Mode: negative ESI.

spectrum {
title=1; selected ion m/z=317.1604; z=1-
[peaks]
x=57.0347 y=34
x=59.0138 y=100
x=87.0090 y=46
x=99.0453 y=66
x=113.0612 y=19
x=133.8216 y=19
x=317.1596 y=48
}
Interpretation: The ion is C15H25O7-. Observed at 15.1 min. Collision energy 30.
Fragment ions: m/z 317.1596 C15H25O7- (precursor) | m/z 113.0612 C6H9O2- | m/z 99.0453 C5H7O2- | m/z 87.0090 C3H3O3- | m/z 59.0138 C2H3O2- | m/z 57.0347 C3H5O-

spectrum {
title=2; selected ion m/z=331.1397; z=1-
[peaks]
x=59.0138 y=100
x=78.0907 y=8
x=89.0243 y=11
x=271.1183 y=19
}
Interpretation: The ion is C15H23O8-. Observed at 15.1 min. Collision energy 30.
Fragment ions: m/z 271.1183 C13H19O6- (loss of C2H4O2) | m/z 89.0243 C3H5O3- | m/z 59.0138 C2H3O2-

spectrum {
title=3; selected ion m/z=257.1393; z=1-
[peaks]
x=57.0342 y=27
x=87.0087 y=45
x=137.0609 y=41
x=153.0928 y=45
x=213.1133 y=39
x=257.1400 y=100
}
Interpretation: The ion is C13H21O5-. Observed at 15.1 min. Collision energy 30.
Fragment ions: m/z 257.1400 C13H21O5- (precursor) | m/z 213.1133 C11H17O4- (loss of C2H4O) | m/z 153.0928 C9H13O2- | m/z 137.0609 C8H9O2- | m/z 87.0087 C3H3O3- | m/z 57.0342 C3H5O-

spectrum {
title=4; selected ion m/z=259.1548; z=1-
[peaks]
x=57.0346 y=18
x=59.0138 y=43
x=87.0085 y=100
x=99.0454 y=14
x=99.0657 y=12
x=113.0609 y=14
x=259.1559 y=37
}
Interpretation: The ion is C13H23O5-. Observed at 15.1 min. Collision energy 30.
Fragment ions: m/z 259.1559 C13H23O5- (precursor) | m/z 113.0609 C6H9O2- | m/z 99.0454 C5H7O2- | m/z 87.0085 C3H3O3- | m/z 59.0138 C2H3O2- | m/z 57.0346 C3H5O-

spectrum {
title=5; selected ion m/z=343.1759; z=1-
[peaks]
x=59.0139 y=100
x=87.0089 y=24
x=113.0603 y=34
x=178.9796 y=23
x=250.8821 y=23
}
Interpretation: The ion is C17H27O7-. Observed at 15.1 min. Collision energy 30.
Fragment ions: m/z 113.0603 C6H9O2- | m/z 87.0089 C3H3O3- | m/z 59.0139 C2H3O2-

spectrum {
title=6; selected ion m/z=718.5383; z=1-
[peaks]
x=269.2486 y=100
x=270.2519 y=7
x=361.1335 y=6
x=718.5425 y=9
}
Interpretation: Level 3: PE 17:0_17:0 | C39H78NO8P | [M-H]-. The spectrum gives chain length, not branching or attachment site. Observed at 15.1 min. Collision energy 30.
Fragment ions: m/z 718.5425 C39H77NO8P- (precursor) | m/z 269.2486 C17H33O2-

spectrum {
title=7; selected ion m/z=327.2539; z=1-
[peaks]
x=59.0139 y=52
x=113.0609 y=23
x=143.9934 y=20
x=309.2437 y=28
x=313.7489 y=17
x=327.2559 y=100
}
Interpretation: The ion is C19H35O4-. Observed at 15.1 min. Collision energy 30.
Fragment ions: m/z 327.2559 C19H35O4- (precursor) | m/z 309.2437 C19H33O3- (loss of H2O) | m/z 113.0609 C6H9O2- | m/z 59.0139 C2H3O2-

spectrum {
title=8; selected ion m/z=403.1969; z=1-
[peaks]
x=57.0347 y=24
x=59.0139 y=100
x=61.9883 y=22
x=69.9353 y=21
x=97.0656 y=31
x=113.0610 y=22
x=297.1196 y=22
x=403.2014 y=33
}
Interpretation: The ion is C19H31O9-. Observed at 15.1 min. Collision energy 30.
Fragment ions: m/z 403.2014 C19H31O9- (precursor) | m/z 297.1196 C11H21O9- | m/z 113.0610 C6H9O2- | m/z 97.0656 C6H9O- | m/z 59.0139 C2H3O2- | m/z 57.0347 C3H5O-

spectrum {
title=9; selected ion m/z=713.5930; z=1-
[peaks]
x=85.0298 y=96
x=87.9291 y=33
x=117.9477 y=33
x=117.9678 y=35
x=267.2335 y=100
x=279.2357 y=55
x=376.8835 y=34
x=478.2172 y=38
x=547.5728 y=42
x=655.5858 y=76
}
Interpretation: No confident match or formula. Observed at 15.1 min. Collision energy 30.

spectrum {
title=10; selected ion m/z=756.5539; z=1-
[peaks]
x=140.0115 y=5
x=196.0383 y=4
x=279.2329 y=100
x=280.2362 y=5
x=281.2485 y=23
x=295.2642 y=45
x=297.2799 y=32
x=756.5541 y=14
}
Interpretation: phosphatidylethanolamine; PE 37:2; C42H80NO8P; [M-H]-. Sum composition; the individual chains are not resolved. Observed at 15.2 min. Collision energy 30.
Fragment ions: m/z 756.5541 C42H79NO8P- (precursor) | m/z 297.2799 C19H37O2- | m/z 295.2642 C19H35O2- | m/z 281.2485 C18H33O2- | m/z 279.2329 C18H31O2- | m/z 196.0383 C5H11NO5P- | m/z 140.0115 C2H7NO4P-

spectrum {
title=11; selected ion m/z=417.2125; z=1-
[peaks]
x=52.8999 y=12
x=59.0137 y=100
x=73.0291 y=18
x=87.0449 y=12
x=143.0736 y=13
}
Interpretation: The ion is C20H33O9-. Observed at 15.2 min. Collision energy 30.
Fragment ions: m/z 87.0449 C4H7O2- | m/z 73.0291 C3H5O2- | m/z 59.0137 C2H3O2-

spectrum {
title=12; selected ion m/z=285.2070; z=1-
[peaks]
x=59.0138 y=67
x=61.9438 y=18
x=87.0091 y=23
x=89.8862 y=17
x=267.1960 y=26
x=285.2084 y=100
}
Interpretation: The ion is C16H29O4-. Observed at 15.2 min. Collision energy 30.
Fragment ions: m/z 285.2084 C16H29O4- (precursor) | m/z 267.1960 C16H27O3- (loss of H2O) | m/z 87.0091 C3H3O3- | m/z 59.0138 C2H3O2-

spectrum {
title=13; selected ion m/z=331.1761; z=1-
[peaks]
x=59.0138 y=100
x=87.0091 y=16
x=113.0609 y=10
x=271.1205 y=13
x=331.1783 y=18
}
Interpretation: The ion is C16H27O7-. Observed at 15.2 min. Collision energy 30.
Fragment ions: m/z 331.1783 C16H27O7- (precursor) | m/z 113.0609 C6H9O2- | m/z 87.0091 C3H3O3- | m/z 59.0138 C2H3O2-

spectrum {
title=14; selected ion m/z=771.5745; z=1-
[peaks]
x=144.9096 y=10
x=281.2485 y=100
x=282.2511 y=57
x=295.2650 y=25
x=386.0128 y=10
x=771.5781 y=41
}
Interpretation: Not annotated. Observed at 15.2 min. Collision energy 30.

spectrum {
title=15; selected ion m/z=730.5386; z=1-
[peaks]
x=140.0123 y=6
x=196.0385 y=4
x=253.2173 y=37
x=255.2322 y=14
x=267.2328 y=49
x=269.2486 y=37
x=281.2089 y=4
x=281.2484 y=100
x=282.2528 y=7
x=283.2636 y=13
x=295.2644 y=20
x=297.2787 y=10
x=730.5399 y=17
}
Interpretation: Lipid: PE 35:1 (C40H78NO8P, [M-H]-). Observed at 15.2 min. Collision energy 30.
Fragment ions: m/z 730.5399 C40H77NO8P- (precursor) | m/z 295.2644 C19H35O2- | m/z 283.2636 C18H35O2- | m/z 281.2484 C18H33O2- | m/z 269.2486 C17H33O2- | m/z 267.2328 C17H31O2- | m/z 255.2322 C16H31O2- | m/z 253.2173 C16H29O2- | m/z 196.0385 C5H11NO5P- | m/z 140.0123 C2H7NO4P-

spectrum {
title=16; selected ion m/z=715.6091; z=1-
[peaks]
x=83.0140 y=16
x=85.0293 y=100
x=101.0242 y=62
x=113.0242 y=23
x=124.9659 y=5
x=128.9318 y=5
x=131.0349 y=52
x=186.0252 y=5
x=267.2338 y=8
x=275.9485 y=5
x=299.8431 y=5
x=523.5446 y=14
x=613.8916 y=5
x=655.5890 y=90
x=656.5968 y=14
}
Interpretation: Tentative composition C42H83O8-. Observed at 15.2 min. Collision energy 30.
Fragment ions: m/z 655.5890 C40H79O6- (loss of C2H4O2) | m/z 523.5446 C35H71O2- | m/z 267.2338 C17H31O2- | m/z 131.0349 C5H7O4- | m/z 113.0242 C5H5O3- | m/z 101.0242 C4H5O3- | m/z 85.0293 C4H5O2- | m/z 83.0140 C4H3O2-

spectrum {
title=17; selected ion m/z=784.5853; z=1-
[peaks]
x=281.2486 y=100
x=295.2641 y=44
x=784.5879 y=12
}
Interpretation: C44H83NO8P-; most likely C44H84NO8P as [M-H]-. No structure assigned. Class: Glycerophospholipids. Observed at 15.2 min. Collision energy 30.
Fragment ions: m/z 784.5879 C44H83NO8P- (precursor) | m/z 295.2641 C19H35O2- | m/z 281.2486 C18H33O2-

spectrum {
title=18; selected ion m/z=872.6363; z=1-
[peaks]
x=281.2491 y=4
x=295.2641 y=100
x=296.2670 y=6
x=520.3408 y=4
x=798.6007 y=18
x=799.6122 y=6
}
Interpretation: Head-group and chain ions give phosphatidylcholine: PC 19:1_19:1, C46H88NO8P, [M+CH3COO]-. Observed at 15.2 min. Collision energy 30.
Fragment ions: m/z 798.6007 C45H85NO8P- (loss of C3H6O2) | m/z 520.3408 C26H51NO7P- | m/z 295.2641 C19H35O2- | m/z 281.2491 C18H33O2-

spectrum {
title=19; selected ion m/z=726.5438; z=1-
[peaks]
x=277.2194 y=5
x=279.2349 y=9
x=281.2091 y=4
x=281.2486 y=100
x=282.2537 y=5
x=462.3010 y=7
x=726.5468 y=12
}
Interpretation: Lipid PE O-36:3 (C41H78NO7P, [M-H]-); chains and positions are not fixed. Observed at 15.2 min. Collision energy 30.
Fragment ions: m/z 726.5468 C41H77NO7P- (precursor) | m/z 281.2486 C18H33O2-

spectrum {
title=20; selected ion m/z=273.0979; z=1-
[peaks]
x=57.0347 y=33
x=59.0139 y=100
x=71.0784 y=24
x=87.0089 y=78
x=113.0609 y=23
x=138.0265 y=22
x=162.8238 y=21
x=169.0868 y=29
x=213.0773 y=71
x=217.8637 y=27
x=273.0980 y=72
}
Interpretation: The ion is C12H17O7-. Observed at 15.2 min. Collision energy 30.
Fragment ions: m/z 273.0980 C12H17O7- (precursor) | m/z 213.0773 C10H13O5- (loss of C2H4O2) | m/z 169.0868 C9H13O3- | m/z 113.0609 C6H9O2- | m/z 87.0089 C3H3O3- | m/z 59.0139 C2H3O2- | m/z 57.0347 C3H5O-

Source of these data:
Organism: Caenorhabditis elegans
Mass spectrometer: Thermo Orbitrap ID-X Tribrid
Study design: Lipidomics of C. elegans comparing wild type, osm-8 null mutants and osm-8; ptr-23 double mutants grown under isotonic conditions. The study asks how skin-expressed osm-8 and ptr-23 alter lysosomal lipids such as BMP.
Medium: NGM plates with OP50, 51 mM NaCl
Material: whole worms (day 1 adults)
Time: day 1 adult
Genotype: wild type
Method: negative mode lipidomics, C18
Study: Soma to neuron communication links stress adaptation to stress avoidance behavior
